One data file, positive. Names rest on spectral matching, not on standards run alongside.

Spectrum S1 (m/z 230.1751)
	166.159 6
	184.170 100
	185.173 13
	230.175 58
Fragments: 184.170 C11H22NO+, 166.159 C11H20N+. C12H24NO3+; most likely C12H23NO3 as [M+H]+. No structure assigned. Class: Carboxylic acids and derivatives. (p = 0.99). tR 148 s.

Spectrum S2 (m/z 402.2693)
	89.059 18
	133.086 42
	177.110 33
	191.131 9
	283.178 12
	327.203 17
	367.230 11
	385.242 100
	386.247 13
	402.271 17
Ion formula C17H40NO9+; adduct and structure open. This ion alone may not settle the call. (p = 0.91). tR 149 s.

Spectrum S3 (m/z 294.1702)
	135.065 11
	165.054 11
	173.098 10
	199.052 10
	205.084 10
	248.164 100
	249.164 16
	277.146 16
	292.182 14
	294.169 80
Main product ions: 248.164 C15H22NO2+, 165.054 C9H9O3+. Ion formula C16H24NO4+; adduct and structure open. (p = 0.92). tR 161 s.

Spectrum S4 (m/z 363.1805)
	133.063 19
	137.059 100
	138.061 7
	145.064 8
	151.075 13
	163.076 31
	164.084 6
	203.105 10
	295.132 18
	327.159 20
Peaks explained: 327.159 C20H23O4+, 295.132 C19H19O3+, 163.076 C10H11O2+, 137.059 C8H9O2+. Ion formula C20H27O6+; adduct and structure open. Class: Dibenzylbutane lignans. (p = 1.00). tR 170 s.

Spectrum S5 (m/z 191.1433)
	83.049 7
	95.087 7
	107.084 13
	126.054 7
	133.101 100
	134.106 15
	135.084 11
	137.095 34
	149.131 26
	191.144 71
Assigned ions: 133.101 C10H13+, 83.049 C5H7O+. Ion formula C13H19O+; adduct and structure open. (p = 0.93). tR 172 s.
Ranked candidates for C13H18O [M+H]+: 0.08 4-[(4R)-4-prop-1-en-2-ylcyclohexen-1-yl]but-3-en-2-one, C=C(C)C1CC=C(C=CC(C)=O)CC1; 0.07 4-(2,4,4-trimethylcyclohexa-1,5-dien-1-yl)but-3-en-2-one, CC(=O)C=CC1=C(C)CC(C)(C)C=C1; 0.05 Megastigmatrienone, C=CC=CC1C(C)=CC(=O)CC1(C)C; 0.05 4-(2,6,6-Trimethylcyclohexa-1,3-dienyl)but-3-en-2-one, CC(=O)C=CC1=C(C)C=CCC1(C)C; 0.75 other

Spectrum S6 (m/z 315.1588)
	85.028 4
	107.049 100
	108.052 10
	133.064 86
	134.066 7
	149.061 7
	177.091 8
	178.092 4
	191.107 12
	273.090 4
Tentative: Platyphyllonol (C19H22O4, [M+H]+), O=C(CCc1ccc(O)cc1)CC(O)CCc1ccc(O)cc1, or a close isomer. Class: Phenylpropanoids and polyketides / Diarylheptanoids. tR 181 s.

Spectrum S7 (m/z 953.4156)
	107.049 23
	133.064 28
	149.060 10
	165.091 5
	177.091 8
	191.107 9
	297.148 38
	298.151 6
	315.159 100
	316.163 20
Ion formula C50H65O18+; adduct and structure open. Class: Diarylheptanoids. (p = 0.98). tR 185 s.
Ranked candidates for C25H32O9 [2M+H]+: 0.30 O=C(CCc1ccc(O)cc1)CC(CCc1ccc(O)cc1)OC1OC(CO)C(O)C(O)C1O; 0.70 other

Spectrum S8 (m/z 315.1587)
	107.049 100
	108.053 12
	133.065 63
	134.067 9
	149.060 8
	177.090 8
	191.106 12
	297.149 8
Peaks explained: 133.065 C9H9O+, 107.049 C7H7O+. C19H22O4, [M+H]+: Platyphyllonol or an isomer (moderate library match). O=C(CCc1ccc(O)cc1)CC(O)CCc1ccc(O)cc1. tR 212 s.

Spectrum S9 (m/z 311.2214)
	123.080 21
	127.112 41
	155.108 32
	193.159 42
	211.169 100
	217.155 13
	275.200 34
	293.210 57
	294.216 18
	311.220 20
Ion formula C18H31O4+; adduct and structure open. (p = 0.99). tR 219 s.

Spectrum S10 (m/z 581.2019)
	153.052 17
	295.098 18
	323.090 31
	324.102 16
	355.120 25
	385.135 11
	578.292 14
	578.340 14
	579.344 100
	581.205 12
No confident match or formula. tR 235 s.

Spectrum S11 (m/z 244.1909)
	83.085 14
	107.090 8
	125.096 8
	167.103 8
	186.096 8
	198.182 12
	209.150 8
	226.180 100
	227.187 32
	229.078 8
Ion formula C13H26NO3+; adduct and structure open. (p = 0.99). tR 237 s.

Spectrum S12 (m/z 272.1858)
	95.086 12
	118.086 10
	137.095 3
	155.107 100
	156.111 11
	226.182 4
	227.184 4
Peaks explained: 155.107 C9H15O2+, 118.086 C5H12NO2+, 95.086 C7H11+. C14H26NO4+; most likely C14H25NO4 as [M+H]+. No structure assigned. Class: Carboxylic acids and derivatives. (p = 0.93). tR 238 s.

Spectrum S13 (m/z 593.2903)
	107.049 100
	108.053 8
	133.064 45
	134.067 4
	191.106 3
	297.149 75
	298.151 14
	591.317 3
Peaks explained: 297.149 C19H21O3+, 107.049 C7H7O+. Ion formula C38H41O6+; adduct and structure open. (p = 0.96). tR 255 s.

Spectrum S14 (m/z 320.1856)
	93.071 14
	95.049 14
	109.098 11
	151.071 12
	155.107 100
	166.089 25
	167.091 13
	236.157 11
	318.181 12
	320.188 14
Ion formula C18H26NO4+; adduct and structure open. (p = 0.94). tR 266 s.

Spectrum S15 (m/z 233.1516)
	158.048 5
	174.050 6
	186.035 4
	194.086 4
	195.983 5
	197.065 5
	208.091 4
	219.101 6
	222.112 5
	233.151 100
Unknown. tR 273 s.

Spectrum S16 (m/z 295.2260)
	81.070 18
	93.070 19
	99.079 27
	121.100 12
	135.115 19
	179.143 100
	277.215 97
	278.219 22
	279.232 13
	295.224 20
Assigned ions: 277.215 C18H29O2+, 179.143 C12H19O+, 121.100 C9H13+, 99.079 C6H11O+, 93.070 C7H9+, 81.070 C6H9+. [M+H]+ of C18H30O3. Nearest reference: FA 18:3;O; the fit is partial. The places of the oxygens and of any double bond are not determined. tR 353 s.

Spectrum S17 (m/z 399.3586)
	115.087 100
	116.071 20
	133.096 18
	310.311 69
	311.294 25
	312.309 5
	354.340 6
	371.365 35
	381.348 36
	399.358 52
C23H47N2O3+; most likely C23H46N2O3 as [M+H]+. No structure assigned. (p = 0.98). tR 417 s.

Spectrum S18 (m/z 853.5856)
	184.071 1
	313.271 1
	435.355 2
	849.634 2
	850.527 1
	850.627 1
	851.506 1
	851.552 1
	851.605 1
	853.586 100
Unknown. tR 421 s.

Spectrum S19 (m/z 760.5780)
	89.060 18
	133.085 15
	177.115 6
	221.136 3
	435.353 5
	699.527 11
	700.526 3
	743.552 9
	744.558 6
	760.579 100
Peaks explained: 699.527 C36H75O12+, 133.085 C6H13O3+, 89.060 C4H9O2+. Ion formula C38H82NO13+; adduct and structure open. Class: Organooxygen compounds. (p = 0.96). tR 421 s.

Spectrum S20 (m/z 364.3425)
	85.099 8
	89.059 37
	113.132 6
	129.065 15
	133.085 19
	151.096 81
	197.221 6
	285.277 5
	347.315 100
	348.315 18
Peaks explained: 347.315 C20H43O4+, 285.277 C18H37O2+, 151.096 C6H15O4+, 113.132 C8H17+. C20H46NO4+; most likely C20H42O4 as [M+NH4]+. No structure assigned. Class: Organooxygen compounds. (p = 0.95). tR 432 s.
Ranked candidates for C20H42O4 [M+NH4]+: 0.47 2-[2-(2-tetradecoxyethoxy)ethoxy]ethanol, CCCCCCCCCCCCCCOCCOCCOCCO; 0.53 other

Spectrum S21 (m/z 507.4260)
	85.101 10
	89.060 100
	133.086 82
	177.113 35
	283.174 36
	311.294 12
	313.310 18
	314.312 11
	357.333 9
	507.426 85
C28H59O7+; most likely C28H58O7 as [M+H]+. No structure assigned. Class: Organooxygen compounds. (p = 0.94). tR 467 s.
Ranked candidates for C28H58O7 [M+H]+: 0.38 CCCCCCCCCCCCCCCCOCCOCCOCCOCCOCCOCCO; 0.62 other

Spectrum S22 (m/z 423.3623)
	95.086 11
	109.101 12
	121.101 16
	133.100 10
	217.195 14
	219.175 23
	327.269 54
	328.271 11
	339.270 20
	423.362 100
C30H47O+; most likely C30H46O as [M+H]+. No structure assigned. (p = 0.85). tR 492 s.

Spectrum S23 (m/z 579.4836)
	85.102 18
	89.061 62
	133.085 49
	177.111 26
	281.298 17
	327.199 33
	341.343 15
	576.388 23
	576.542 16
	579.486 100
No annotation. tR 498 s.

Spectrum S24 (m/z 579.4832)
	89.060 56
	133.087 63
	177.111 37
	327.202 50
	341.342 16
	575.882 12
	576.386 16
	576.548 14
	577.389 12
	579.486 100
Assigned ions: 341.342 C22H45O2+, 327.202 C14H31O8+. C32H67O8+; most likely C32H66O8 as [M+H]+. No structure assigned. Class: Organooxygen compounds. (p = 0.94). tR 499 s.
Ranked candidates for C32H66O8 [M+H]+: 0.46 CCCCCCCCCCCCCCCCCCOCCOCCOCCOCCOCCOCCOCCO; 0.54 other

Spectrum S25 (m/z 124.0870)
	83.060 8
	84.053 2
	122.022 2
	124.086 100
Ion formula C6H10N3+; adduct and structure open. (p = 0.99). tR 509 s.
